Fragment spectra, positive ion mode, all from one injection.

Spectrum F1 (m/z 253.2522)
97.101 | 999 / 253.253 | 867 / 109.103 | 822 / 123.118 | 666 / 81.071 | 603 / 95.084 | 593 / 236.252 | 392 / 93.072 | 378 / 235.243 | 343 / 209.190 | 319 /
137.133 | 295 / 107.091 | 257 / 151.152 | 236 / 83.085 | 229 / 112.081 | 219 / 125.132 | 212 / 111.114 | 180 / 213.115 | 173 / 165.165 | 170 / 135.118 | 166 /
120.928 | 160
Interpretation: The ion is C17H33O+. Retention time: 7.9 min.
Fragment ions: 81.071 = C6H9+ | 83.085 = C6H11+ | 95.084 = C7H11+ | 97.101 = C7H13+ | 123.118 = C9H15+ | 125.132 = C9H17+ | 137.133 = C10H17+ | 209.190 = C14H25O+ (C3H8 lost) | 235.243 = C17H31+ (H2O lost) | 253.253 = C17H33O+ (precursor)
Possible structures for C17H34O2 [M+H-H2O]+ (probability): 0.18 5-hydroxyheptadecan-2-one, CCCCCCCCCCCCC(O)CCC(C)=O | 0.05 2-hydroxyheptadecan-4-one, CCCCCCCCCCCCCC(=O)CC(C)O | 0.77 something else

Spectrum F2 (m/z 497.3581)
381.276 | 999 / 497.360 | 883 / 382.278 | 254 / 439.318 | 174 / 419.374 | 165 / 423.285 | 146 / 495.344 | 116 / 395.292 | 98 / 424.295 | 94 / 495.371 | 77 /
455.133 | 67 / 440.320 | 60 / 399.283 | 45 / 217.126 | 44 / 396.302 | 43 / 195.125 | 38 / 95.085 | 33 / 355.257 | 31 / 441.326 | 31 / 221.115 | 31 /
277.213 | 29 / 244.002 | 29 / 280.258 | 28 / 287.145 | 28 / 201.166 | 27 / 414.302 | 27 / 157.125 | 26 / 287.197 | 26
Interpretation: Likely formula C30H50O4 ([M+Na]+, ion C30H50NaO4+). Retention time: 7.9 min.
Fragment ions: 381.276 = C24H38NaO2+ | 423.285 = C26H40NaO3+ (C4H10O lost) | 497.360 = C30H50NaO4+ (precursor)

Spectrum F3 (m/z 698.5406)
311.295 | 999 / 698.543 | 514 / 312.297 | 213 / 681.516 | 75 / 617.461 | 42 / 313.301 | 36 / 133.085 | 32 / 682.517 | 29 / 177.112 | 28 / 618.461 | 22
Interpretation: Likely formula C36H72O11 ([M+NH4]+, ion C36H76NO11+). Likely class: Fatty Acyls. Retention time: 8.2 min.
Fragment ions: 311.295 = C20H39O2+ | 617.461 = C34H65O9+ (C2H11NO2 lost) | 681.516 = C36H73O11+ (NH3 lost) | 698.543 = C36H76NO11+ (precursor)
Possible structures for C36H72O11 [M+NH4]+ (probability): 0.49 CCCCCCCCCCCCCCCCCC(=O)OCCOCCOCCOCCOCCOCCOCCOCCOCCO | 0.51 something else

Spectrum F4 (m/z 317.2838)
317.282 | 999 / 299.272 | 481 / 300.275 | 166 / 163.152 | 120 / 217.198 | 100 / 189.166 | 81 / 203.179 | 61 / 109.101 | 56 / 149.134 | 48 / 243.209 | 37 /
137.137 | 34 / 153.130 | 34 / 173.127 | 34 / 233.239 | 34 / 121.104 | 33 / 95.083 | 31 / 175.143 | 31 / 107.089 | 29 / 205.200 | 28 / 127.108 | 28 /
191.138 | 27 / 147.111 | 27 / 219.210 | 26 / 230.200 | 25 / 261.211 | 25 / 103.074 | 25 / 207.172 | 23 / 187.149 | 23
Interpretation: The ion is C22H37O+. Retention time: 8.3 min.
Fragment ions: 109.101 = C8H13+ | 187.149 = C14H19+ | 203.179 = C15H23+ | 207.172 = C14H23O+ | 219.210 = C16H27+ (C6H10O lost) | 243.209 = C18H27+ (C4H10O lost) | 299.272 = C22H35+ (H2O lost) | 317.282 = C22H37O+ (precursor)

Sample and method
Organism: Homo sapiens
Acquired on: maXis
Preparation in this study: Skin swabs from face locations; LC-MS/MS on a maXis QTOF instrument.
Material: facial skin swab
Time: day 14, 88 hours after use
Treatment: Colgate facial cleanser
Data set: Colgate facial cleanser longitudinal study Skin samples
